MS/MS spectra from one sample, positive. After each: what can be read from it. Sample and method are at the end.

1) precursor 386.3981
284.3308 = 1000 C19H42N+ / 300.3256 = 801 C19H42NO+ (loss of C5H10O) / 282.3152 = 769 C19H40N+ / 285.3346 = 204 / 283.3192 = 168 /
368.3884 = 158 C24H50NO+ (loss of H2O) / 301.3302 = 127 / 386.3963 = 31 / 369.3935 = 28 / 300.2782 = 25 /
338.3792 = 25 / 302.3326 = 25
Annotation: Ion C24H52NO2+, likely [M+H]+ of C24H51NO2; structure open. Eluted at 563 s.

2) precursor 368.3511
282.3150 = 1000 C19H40N+ (loss of C4H6O2) / 283.3195 = 189 / 326.3408 = 143 / 308.3325 = 53 C21H42N+ (loss of C2H4O2) / 368.3534 = 44 C23H46NO2+ (precursor) /
327.3451 = 40 / 312.3276 = 27 / 101.0637 = 25
Annotation: The ion is C23H46NO2+. Eluted at 542 s.

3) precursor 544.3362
146.9844 = 1000 C4H4O4P+ / 339.2874 = 826 C19H40NaO3+ / 485.2625 = 420 / 340.2900 = 214 / 544.3337 = 150 /
486.2662 = 117 / 95.0935 = 52 / 361.2686 = 51 / 240.0985 = 49 / 164.9948 = 42 /
121.1054 = 42 / 184.0746 = 36 / 107.0913 = 33 / 109.1060 = 31 / 147.9867 = 30 /
104.1135 = 30 / 135.1214 = 28 / 265.2554 = 28 / 341.2957 = 27
Annotation: Ion C26H52NNaO7P+, likely [M+Na]+ of C26H52NO7P; structure open. Likely class: Glycerophospholipids. Eluted at 365 s.

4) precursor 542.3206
146.9846 = 1000 C4H4O4P+ / 337.2730 = 753 / 483.2467 = 459 / 338.2772 = 185 / 184.0748 = 134 /
542.3206 = 126 C26H50NNaO7P+ (precursor) / 484.2508 = 97 / 240.1013 = 63 / 359.2538 = 57 / 104.1139 = 39 /
164.9936 = 36 / 109.1065 = 31 / 95.0915 = 26 / 97.1089 = 23 / 161.1357 = 22
Annotation: The ion is C26H50NNaO7P+. Likely class: Glycerophospholipids. Eluted at 344 s.

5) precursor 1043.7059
184.0750 = 1000 C5H15NO4P+ / 522.3536 = 376 / 523.3589 = 125 / 185.0774 = 66 / 544.3427 = 34 /
1043.7085 = 25 C52H105N2O14P2+ (precursor)
Annotation: The ion is C52H105N2O14P2+. Likely class: Glycerophospholipids. Eluted at 365 s.

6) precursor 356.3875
338.3776 = 1000 C23H48N+ (loss of H2O) / 339.3819 = 201 / 356.3892 = 156 C23H50NO+ (precursor) / 100.1180 = 52 / 296.3304 = 26 /
354.4127 = 24
Annotation: Ion C23H50NO+, likely [M+H]+ of C23H49NO; structure open. Eluted at 427 s.

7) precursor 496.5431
300.3256 = 1000 C19H42NO+ / 494.5656 = 412 / 301.3297 = 164 / 282.3146 = 112 / 242.2840 = 48 C16H36N+ /
284.3368 = 38 / 268.3015 = 30 / 240.2688 = 26 / 186.2249 = 23
Annotation: The ion is C33H70NO+. Eluted at 697 s.

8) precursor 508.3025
367.2834 = 1000 C22H39O4+ / 368.2872 = 241 / 308.2941 = 117 C20H38NO+ / 135.1212 = 65 / 184.0714 = 60 /
95.0919 = 47 / 265.2555 = 46 C18H33O+ / 247.2426 = 42 C18H31+ / 97.1063 = 41 / 369.2934 = 34 /
109.1064 = 33 / 266.2545 = 31 / 149.1322 = 27 / 163.1523 = 26 / 167.1505 = 25 /
104.1137 = 23
Annotation: The ion is C24H47NO8P+. Likely class: Glycerophospholipids. Eluted at 379 s.

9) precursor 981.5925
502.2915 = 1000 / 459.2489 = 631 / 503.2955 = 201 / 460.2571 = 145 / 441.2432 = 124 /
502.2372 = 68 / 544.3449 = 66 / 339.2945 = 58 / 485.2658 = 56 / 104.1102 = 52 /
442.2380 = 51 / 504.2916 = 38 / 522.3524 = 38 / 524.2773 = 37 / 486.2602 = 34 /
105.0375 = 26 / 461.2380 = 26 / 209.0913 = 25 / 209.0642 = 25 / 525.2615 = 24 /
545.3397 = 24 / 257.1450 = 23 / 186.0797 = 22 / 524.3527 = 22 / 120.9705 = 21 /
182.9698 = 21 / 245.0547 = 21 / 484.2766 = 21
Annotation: [2M+Na]+ of LPE 18:1, C23H46NO7P. Another ion of the same compound would help confirm this. Eluted at 368 s.

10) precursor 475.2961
251.0475 = 1000 C12H12O4P+ / 307.1092 = 951 C16H20O4P+ / 363.1714 = 601 C20H28O4P+ / 308.1128 = 168 / 364.1753 = 139 /
252.0499 = 127 / 419.2317 = 39 / 147.1199 = 20 / 269.0580 = 20
Annotation: Ion C28H44O4P+, likely [M+H]+ of C28H43O4P; structure open. Likely class: Organic phosphoric acids and derivatives. Eluted at 421 s.
Possible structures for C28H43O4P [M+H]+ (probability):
  0.30 bis(2,4-ditert-butylphenyl) hydrogen phosphate, CC(C)(C)c1ccc(OP(=O)(O)Oc2ccc(C(C)(C)C)cc2C(C)(C)C)c(C(C)(C)C)c1
  0.07 bis(2,6-ditert-butylphenyl) hydrogen phosphate, CC(C)(C)c1cccc(C(C)(C)C)c1OP(=O)(O)Oc1c(C(C)(C)C)cccc1C(C)(C)C
  0.04 CC(C)(C)CC(C)(C)c1ccc(OP(=O)(O)Oc2ccc(C(C)(C)CC(C)(C)C)cc2)cc1
  0.03 bis(3,5-ditert-butylphenyl) hydrogen phosphate, CC(C)(C)c1cc(OP(=O)(O)Oc2cc(C(C)(C)C)cc(C(C)(C)C)c2)cc(C(C)(C)C)c1
  0.56 other

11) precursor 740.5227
599.5035 = 1000 C39H67O4+ / 600.5066 = 441 / 263.2371 = 205 C18H31O+ / 337.2737 = 93 C21H37O3+ / 601.5063 = 90 /
306.2789 = 79 C20H36NO+ / 123.1189 = 72 / 109.1063 = 60 / 245.2270 = 46 C18H29+ / 119.0911 = 43 /
175.1509 = 38 / 133.1052 = 38 / 602.5089 = 38 / 161.1342 = 34 / 153.1319 = 33 /
265.2561 = 32 / 135.1205 = 29 / 319.2626 = 29 / 338.2762 = 29 / 95.0912 = 29 /
137.1354 = 28 / 307.2842 = 27 / 147.1198 = 26 / 149.1350 = 23 / 189.1648 = 23 /
124.1272 = 22 / 121.1080 = 21 / 247.2440 = 21
Annotation: Level 3: PE 36:4 | C41H74NO8P | [M+H]+. Eluted at 731 s.

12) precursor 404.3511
149.0628 = 1000 / 163.0781 = 530 / 151.0783 = 448 / 404.3519 = 245 C26H46NO2+ (precursor) / 177.0941 = 234 /
145.0675 = 204 / 159.0835 = 181 / 131.0529 = 156 / 137.0633 = 117 / 150.0666 = 115 /
387.3264 = 115 C26H43O2+ (loss of NH3) / 164.0805 = 52 / 123.0468 = 49 / 191.1055 = 39 / 131.0903 = 37 /
152.0809 = 34 / 178.0971 = 29 / 133.0675 = 23 / 132.0558 = 21
Annotation: The ion is best explained as C26H46NO2+. Eluted at 397 s.

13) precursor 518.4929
206.1919 = 1000 C14H24N+ / 207.1954 = 117 / 234.2218 = 25
Annotation: Ion C34H64NO2+, likely [M+H-H2O]+ of C34H65NO3; structure open. Likely class: Fatty Acyls. Eluted at 576 s.

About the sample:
Species: Trachymyrmex septentrionalis
Acquired on: impact
Preparation in this study: DCM:MeOH 2:1 extraction; UltiMate 3000 UPLC, Kinetex 1.7 um C18 column (50x2.1 mm), Maxis Q-TOF (Bruker) ESI positive MS/MS.
Treatment: Trichoderma sp. JKS1879
Material: ant
Extract: dichloromethane-methanol 2:1
Title: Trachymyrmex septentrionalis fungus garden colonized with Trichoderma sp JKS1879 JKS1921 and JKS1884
